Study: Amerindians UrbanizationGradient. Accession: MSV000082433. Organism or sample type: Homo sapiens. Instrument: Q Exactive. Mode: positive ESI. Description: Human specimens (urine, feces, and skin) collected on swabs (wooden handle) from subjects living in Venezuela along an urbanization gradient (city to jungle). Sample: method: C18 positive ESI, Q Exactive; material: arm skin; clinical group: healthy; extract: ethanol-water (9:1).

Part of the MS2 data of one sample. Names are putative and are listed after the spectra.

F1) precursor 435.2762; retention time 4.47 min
strong (>30%): 435.2754 [C25H39O6+ (precursor)]
medium (5-30%): 81.0701 [C6H9+] 93.0702 [C7H9+] 95.0856 [C7H11+] 99.0441 [C5H7O2+] 107.0857 [C8H11+] 109.1013 [C8H13+] 121.1015 123.0804 125.0961 149.0959 [C10H13O+] 165.0908 [C10H13O2+] 183.1014 [C10H15O3+]
weak (<5%): 109.0649 [C7H9O+] 111.0808 [C7H11O+] 119.0861 [C9H11+] 127.0759 [C7H11O2+] 133.1009 135.0806 145.1014 [C11H13+] 147.1174 [C11H15+] 153.0919 [C9H13O2+] 163.1125 [C11H15O+] 167.1062 [C10H15O2+] 191.1057 209.1163 [C12H17O3+] 283.1537 [C15H23O5+] 417.2630 [C25H37O5+ (H2O lost)]
F2) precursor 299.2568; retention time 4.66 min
strong (>30%): 55.0548 [C4H7+] 69.0703 [C5H9+] 81.0701 [C6H9+] 83.0857 [C6H11+] 95.0856 [C7H11+] 97.1013 [C7H13+] 107.0856 [C8H11+] 109.1013 [C8H13+] 125.0962 189.1121
medium (5-30%): 57.0704 [C4H9+] 67.0546 [C5H7+] 71.0859 [C5H11+] 93.0701 [C7H9+] 111.0804 [C7H11O+] 111.1169 [C8H15+] 119.0856 [C9H11+] 121.1013 123.1169 [C9H15+] 131.0856 [C10H11+] 133.1012 135.1170 [C10H15+] 145.1014 [C11H13+] 147.1169 [C11H15+] 161.1327 [C12H17+] 171.1170 245.2263 [C18H29+ (3 H2O lost)] 263.2368 [C18H31O+ (2 H2O lost)]
F3) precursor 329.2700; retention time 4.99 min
strong (>30%): 55.0548 [C4H7+] 57.0704 [C4H9+] 67.0546 [C5H7+] 69.0703 [C5H9+] 71.0859 [C5H11+] 81.0701 [C6H9+] 83.0857 [C6H11+] 93.0700 [C7H9+] 95.0856 [C7H11+] 97.0649 [C6H9O+] 97.1013 [C7H13+] 107.0855 [C8H11+] 109.1013 [C8H13+] 121.1012 123.1168 [C9H15+] 125.0961 135.1168 [C10H15+] 149.1326 [C11H17+] 219.2110 [C16H27+] 237.2214 [C16H29O+ (C3H8O3 lost)] 295.2259 [C18H31O3+ (CH6O lost)] 311.2577 [C19H35O3+ (H2O lost)]
medium (5-30%): 79.0545 [C6H7+] 99.0804 [C6H11O+] 111.0805 [C7H11O+] 119.0856 [C9H11+] 277.2154 [C18H29O2+ (CH8O2 lost)] 293.2109
F4) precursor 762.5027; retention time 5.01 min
strong (>30%): 125.0961 184.0734 [C5H15NO4P+] 189.1121 [C9H17O4+] 227.1280 [C12H19O4+]
medium (5-30%): 55.0547 [C4H7+] 67.0546 [C5H7+] 79.0545 [C6H7+] 81.0701 [C6H9+] 83.0857 [C6H11+] 86.0965 [C5H12N+] 93.0699 [C7H9+] 95.0856 [C7H11+] 97.1012 [C7H13+] 107.0856 [C8H11+] 109.1012 [C8H13+] 135.0807 153.0910 [C9H13O2+] 171.1017 [C9H15O3+] 185.0771 245.1381 [C12H21O5+] 277.2157 [C18H29O2+] 397.2222 399.2378 415.2332 439.2687 521.3496 569.3312 577.5194 [C37H69O4+]
F5) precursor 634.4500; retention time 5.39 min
strong (>30%): 71.0859 [C5H11+] 89.0599 [C4H9O2+] 133.0861 291.2317 [C19H31O2+]
medium (5-30%): 57.0704 [C4H9+] 67.0547 [C5H7+] 69.0704 [C5H9+] 81.0701 [C6H9+] 85.1014 [C6H13+] 87.0442 [C4H7O2+] 93.0701 [C7H9+] 95.0857 [C7H11+] 107.0856 [C8H11+] 109.1013 [C8H13+] 119.0856 [C9H11+] 121.0650 [C8H9O+] 121.1014 125.0961 135.0804 135.1167 [C10H15+] 147.0806 [C10H11O+] 149.0963 [C10H13O+] 163.1122 [C11H15O+] 165.0912 [C10H13O2+] 177.1124 [C8H17O4+] 184.0735 247.2056 [C17H27O+] 447.3485
F6) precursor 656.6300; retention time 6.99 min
strong (>30%): 60.0449 [C2H6NO+] 264.2686 [C18H34N+] 282.2791 [C18H36NO+] 345.2411 638.6081
medium (5-30%): 57.0705 [C4H9+] 67.0548 [C5H7+] 69.0702 [C5H9+] 71.0859 [C5H11+] 81.0700 [C6H9+] 83.0857 [C6H11+] 86.0601 [C4H8NO+] 93.0700 [C7H9+] 95.0856 [C7H11+] 97.1014 [C7H13+] 107.0855 [C8H11+] 109.1012 [C8H13+] 121.1011 125.0959 252.2691 [C17H34N+] 254.2481 [C16H32NO+] 265.2516 [C18H33O+] 270.2793 [C17H36NO+] 300.2888 [C18H38NO2+] 345.2032 356.3531 [C22H46NO2+] 620.5950 639.6097
F7) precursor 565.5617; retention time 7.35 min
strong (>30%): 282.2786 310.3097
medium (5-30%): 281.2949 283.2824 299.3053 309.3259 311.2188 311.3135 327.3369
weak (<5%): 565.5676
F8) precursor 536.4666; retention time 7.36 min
strong (>30%): 111.0441 [C6H7O2+] 133.1013 161.0963 [C11H13O+] 179.1068 [C11H15O2+]
medium (5-30%): 57.0703 [C4H9+] 71.0857 [C5H11+] 81.0702 [C6H9+] 93.0700 [C7H9+] 95.0856 [C7H11+] 97.0286 [C5H5O2+] 105.0699 [C8H9+] 107.0856 [C8H11+] 109.1012 [C8H13+] 135.1168 [C10H15+] 143.0860 [C11H11+] 151.1117 [C10H15O+] 239.2369 [C16H31O+] 267.2685 [C18H35O+] 282.2789 [C18H36NO+]
weak (<5%): 83.0854 [C6H11+] 123.1164 [C9H15+] 280.2622 [C18H34NO+] 281.2934 299.3031
F9) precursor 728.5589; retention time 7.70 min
strong (>30%): 337.2738 [C21H37O3+] 339.2897 [C21H39O3+]
medium (5-30%): 55.0548 [C4H7+] 57.0340 [C3H5O+] 57.0704 [C4H9+] 67.0546 [C5H7+] 69.0702 [C5H9+] 71.0858 [C5H11+] 79.0545 [C6H7+] 81.0701 [C6H9+] 83.0857 [C6H11+] 85.1014 [C6H13+] 86.0965 [C5H12N+] 93.0700 [C7H9+] 95.0856 [C7H11+] 97.0649 [C6H9O+] 97.1012 [C7H13+] 107.0855 [C8H11+] 109.1012 [C8H13+] 121.1013 123.1169 [C9H15+] 135.1169 [C10H15+] 146.9819 184.0735 [C5H15NO4P+] 292.2992 [C20H38N+] 340.2934 390.2770 [C20H41NO4P+] 392.2918 [C20H43NO4P+]
F10) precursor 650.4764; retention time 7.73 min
strong (>30%): 95.0856 [C7H11+] 509.4566 [C32H61O4+]
medium (5-30%): 57.0705 [C4H9+] 67.0547 [C5H7+] 69.0703 [C5H9+] 71.0859 [C5H11+] 81.0702 [C6H9+] 83.0858 [C6H11+] 85.0286 [C4H5O2+] 85.1014 [C6H13+] 97.1013 [C7H13+] 109.1013 [C8H13+] 111.1170 [C8H15+] 123.1169 [C9H15+] 137.1322 [C10H17+] 510.4599
weak (<5%): 55.0548 [C4H7+] 97.0285 [C5H5O2+] 145.0497 [C6H9O4+] 184.0734 234.9904
F11) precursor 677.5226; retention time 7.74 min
strong (>30%): 264.2685 [C18H34N+] 306.2787 [C20H36NO+] 518.4939 [C34H64NO2+] 536.5042 [C34H66NO3+]
medium (5-30%): 57.0704 [C4H9+] 67.0546 [C5H7+] 69.0703 [C5H9+] 71.0859 [C5H11+] 79.0545 [C6H7+] 81.0702 [C6H9+] 83.0858 [C6H11+] 84.0446 [C4H6NO+] 93.0700 [C7H9+] 95.0859 [C7H11+] 97.1012 [C7H13+] 109.1014 [C8H13+] 121.1012 135.1174 [C10H15+] 250.2529 [C17H32N+] 265.2730 292.2638 [C19H34NO+] 307.2833 500.4835 [C34H62NO+] 519.4989 537.5058
weak (<5%): 60.0450 [C2H6NO+] 82.0654 [C5H8N+] 107.0855 [C8H11+]

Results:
F1 (435.2762): The ion is C25H39O6+.
F2 (299.2568): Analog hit: FA 18:2;O | [M+H]+ | delta +2.0157 | +H2. Formula C18H34O3, [M+H]+. Likely change: two more hydrogens (a reduced form). Treat the relationship as a lead only.
F3 (329.2700): Likely formula C19H36O4 ([M+H]+, ion C19H37O4+).
Candidates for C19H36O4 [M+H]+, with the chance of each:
Nonadecandioic acid, O=C(O)CCCCCCCCCCCCCCCCCC(=O)O 23%
18-methoxy-18-oxooctadecanoic acid, COC(=O)CCCCCCCCCCCCCCCCC(=O)O 7%
none of these 70%
F4 (762.5027): Level 4: C43H73NO8P+.
F5 (634.4500): The ion is C33H64NO10+.
F6 (656.6300): Fragments are those of a ceramide. Mass fits Cer 18:1;O2/26:2, C44H83NO3, as [M+H-H2O]+.
F7 (565.5617): Not annotated.
F8 (536.4666): Ion formula probably C33H62NO4+.
F9 (728.5589): Likely formula C41H78NO7P ([M+H]+, ion C41H79NO7P+). Class: Glycerophospholipids.
F10 (650.4764): [M+H]+ of PE 29:0, C34H68NO8P (rule-based lipid annotation). Only the total of carbons and double bonds is known.
F11 (677.5226): Likely formula C36H73N2O7P ([M+H]+, ion C36H74N2O7P+). Class: Organic phosphoric acids and derivatives.
